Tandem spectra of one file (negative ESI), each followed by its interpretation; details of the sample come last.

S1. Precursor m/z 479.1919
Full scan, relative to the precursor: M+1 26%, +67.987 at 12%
59.014 = 999 "C2H3O2-"
71.014 = 434 "C3H3O2-"
73.029 = 120 "C3H5O2-"
85.030 = 154 "C4H5O2-"
87.045 = 82 "C4H7O2-"
89.024 = 332 "C3H5O3-"
93.035 = 54 "C6H5O-"
101.024 = 222 "C4H5O3-"
107.050 = 329 "C7H7O-"
113.025 = 169 "C5H5O3-"
119.035 = 158 "C4H7O4-"
119.050 = 619 "C8H7O-"
135.082 = 69 "C9H11O-"
137.061 = 112 "C8H9O2-"
153.092 = 791 "C9H13O2-"
167.108 = 156 "C10H15O2-"
195.103 = 154 "C11H15O3-"
299.114 = 50 "C14H19O7-"
Ion C24H31O10-, likely [M-H]- of C24H32O10; structure open. Confidence 0.91. Retention 7.0 min. Energy setting: 60.

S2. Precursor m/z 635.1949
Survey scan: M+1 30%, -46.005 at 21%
59.014 = 21
68.996 = 999 "CF3-"
112.986 = 525 "C2F3O2-"
179.072 = 30
The ion is C28H34F3O13-. Another ion of the same compound would help confirm this. Confidence 0.94. Retention 7.0 min. Energy setting: 60.

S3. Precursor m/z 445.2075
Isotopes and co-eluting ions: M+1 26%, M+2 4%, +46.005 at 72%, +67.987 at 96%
55.019 = 55 "C3H3O-"
59.014 = 999 "C2H3O2-"
68.996 = 535
71.014 = 398 "C3H3O2-"
73.030 = 240 "C3H5O2-"
83.014 = 75 "C4H3O2-"
85.029 = 209 "C4H5O2-"
89.024 = 140 "C3H5O3-"
99.045 = 55 "C5H7O2-"
101.024 = 194 "C4H5O3-"
112.986 = 278
113.024 = 195 "C5H5O3-"
161.046 = 94 "C6H9O5-"
183.102 = 65 "C10H15O3-"
323.369 = 58
327.145 = 146 "C16H23O7-"
345.156 = 194 "C16H25O8-"
387.166 = 120 "C18H27O9- loss of C3H6O"
Ion C21H33O10-, likely [M-H]- of C21H34O10; structure open. Confidence 0.94. Retention 7.1 min. Energy setting: 60.
Candidates for C21H34O10 [M-H]-, with the chance of each: C=CC(C)(CCC=C(C)C(=O)O)OC1OC(COC(=O)CC(C)(C)O)C(O)C(O)C1O (in silico) 0.18 | other 0.82

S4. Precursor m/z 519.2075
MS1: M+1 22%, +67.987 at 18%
59.014 = 645 "C2H3O2-"
68.996 = 88
71.014 = 307 "C3H3O2-"
73.030 = 75 "C3H5O2-"
85.030 = 122 "C4H5O2-"
89.024 = 140 "C3H5O3-"
101.025 = 176 "C4H5O3-"
113.024 = 87 "C5H5O3-"
119.035 = 54 "C4H7O4-"
161.046 = 90 "C6H9O5-"
163.061 = 220
165.092 = 999 "C10H13O2-"
179.056 = 59
179.108 = 92 "C11H15O2-"
207.103 = 140
207.139 = 60
267.109 = 87
325.114 = 167
Level 3: related to the [M+HCOO]- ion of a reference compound, CC(CCc1ccc(O)cc1)OC1OC(COC2OCC(O)(CO)C2O)C(O)C(O)C1O, with +CH2 (+14.0157 Da). Formula C22H34O11, [M+HCOO]-. The scaffold is a hypothesis. Retention 7.1 min. Energy setting: 60.

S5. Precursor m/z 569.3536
59.014 = 999 "C2H3O2-"
71.014 = 237 "C3H3O2-"
73.030 = 117 "C3H5O2-"
83.014 = 38
85.029 = 85 "C4H5O2-"
89.024 = 106 "C3H5O3-"
101.024 = 125 "C4H5O3-"
113.025 = 111 "C5H5O3-"
119.036 = 46 "C4H7O4-"
119.050 = 207 "C8H7O-"
209.118 = 42 "C12H17O3-"
225.150 = 71 "C13H21O3-"
227.129 = 342 "C12H19O4-"
281.103 = 80 "C14H17O6-"
299.113 = 39
361.296 = 79 "C20H41O5-"
523.349 = 115 "C26H51O10- loss of CH2O2"
551.252 = 46
The ion is C27H53O12-. Confidence 1.00. Retention 7.1 min. Energy setting: 60.

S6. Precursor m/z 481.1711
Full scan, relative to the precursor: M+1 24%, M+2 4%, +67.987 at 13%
71.014 = 26
81.035 = 22
108.022 = 999 "C6H4O2-•"
109.029 = 402 "C6H5O2-"
123.045 = 37
152.012 = 435 "C7H4O4-•"
153.019 = 130 "C7H5O4-"
153.055 = 22
183.103 = 21
315.072 = 72 "C13H15O9-"
481.172 = 217 "C23H29O11- (precursor)"
Ion C23H29O11-, likely [M-H]- of C23H30O11; structure open. Likely class: Saccharolipids. Confidence 1.00. Retention 7.1 min. Energy setting: 60.
Candidates for C23H30O11 [M-H]-, with the chance of each: CC(C)(O)C1CC=C(C(=O)OCC2OC(Oc3ccc(O)c(C(=O)O)c3)C(O)C(O)C2O)CC1 (in silico) 0.15 | other 0.85

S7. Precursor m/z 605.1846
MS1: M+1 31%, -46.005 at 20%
68.996 = 999 "CF3-"
100.934 = 91
112.986 = 510 "C2F3O2-"
115.921 = 31
130.945 = 23
The ion is C27H32F3O12-. Another ion of the same compound would help confirm this. Confidence 0.98. Retention 7.1 min. Energy setting: 60.

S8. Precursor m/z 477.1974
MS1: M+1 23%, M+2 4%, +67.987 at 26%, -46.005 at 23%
59.014 = 439 "C2H3O2-"
71.014 = 323 "C3H3O2-"
73.029 = 41 "C3H5O2-"
83.014 = 36 "C4H3O2-"
85.030 = 81 "C4H5O2-"
89.025 = 184 "C3H5O3-"
101.024 = 167 "C4H5O3-"
113.025 = 64 "C5H5O3-"
119.035 = 71 "C4H7O4-"
121.051 = 160 "C4H9O4-"
121.102 = 97 "C9H13-"
161.046 = 85 "C6H9O5-"
165.092 = 999 "C10H13O2-"
179.056 = 59 "C6H11O6-"
179.108 = 30
207.103 = 43
265.093 = 32 "C10H17O8-"
283.104 = 293
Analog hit: jasminoside R | CC1=C(C(=O)OC2OC(COC3OC(CO)C(O)C(O)C3O)C(O)C(O)C2O)C(C)(C)CC=C1 | [M+HCOO]- | delta -58.0055 | -C2H2O2. Formula C20H32O10, [M+HCOO]-. The link is tentative. Retention 7.1 min. Energy setting: 60.

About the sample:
Organism or sample type: Quercus ilex
Instrument: Thermo Q Exactive Orbitrap
Study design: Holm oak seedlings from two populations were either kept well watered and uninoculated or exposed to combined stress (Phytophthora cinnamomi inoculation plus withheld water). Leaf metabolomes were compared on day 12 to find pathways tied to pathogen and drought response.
Run details: time: day 12; treatment: control (watered, not inoculated); method: negative mode; material: leaf; chromatography: Reversed phase; ACQUITY UPLC BEH C18 (100 x 2.1mm,1.7um)
Title: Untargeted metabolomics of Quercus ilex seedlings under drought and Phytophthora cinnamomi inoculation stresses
